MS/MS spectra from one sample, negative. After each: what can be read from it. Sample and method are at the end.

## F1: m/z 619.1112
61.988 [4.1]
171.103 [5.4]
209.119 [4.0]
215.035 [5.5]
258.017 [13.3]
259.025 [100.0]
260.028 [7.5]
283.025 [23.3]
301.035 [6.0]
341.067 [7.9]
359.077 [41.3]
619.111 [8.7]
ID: Unassigned. Collision energy 27.5.

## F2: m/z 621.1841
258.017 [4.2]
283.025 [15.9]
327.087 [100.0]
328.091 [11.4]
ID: No confident match or formula. Collision energy 27.5.

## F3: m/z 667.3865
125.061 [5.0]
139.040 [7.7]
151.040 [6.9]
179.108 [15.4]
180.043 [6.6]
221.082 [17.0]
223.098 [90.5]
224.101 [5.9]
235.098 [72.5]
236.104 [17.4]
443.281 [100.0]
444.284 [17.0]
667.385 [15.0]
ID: No annotation. Collision energy 27.5.

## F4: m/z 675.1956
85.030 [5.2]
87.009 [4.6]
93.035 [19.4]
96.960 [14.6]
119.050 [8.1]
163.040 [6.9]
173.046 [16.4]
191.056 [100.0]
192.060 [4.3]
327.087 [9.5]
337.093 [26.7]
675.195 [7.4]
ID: Composition C32H35O16-; not identified further. Estimated probability 0.99. Collision energy 27.5.
Peak formulas, by exact mass: 85.030: C4H5O2-; 87.009: C3H3O3-; 93.035: C6H5O-; 119.050: C8H7O-; 163.040: C9H7O3-; 173.046: C7H9O5-; 191.056: C7H11O6-; 327.087: C18H15O6-; 337.093: C16H17O8-; 675.195: C32H35O16- (precursor)

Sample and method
Study organism: Hypericum longistylum
Mass spectrometer: Q Exactive
Title: Reference metabolome of Hypericum longistylum, several tissues, redundant spectra removed
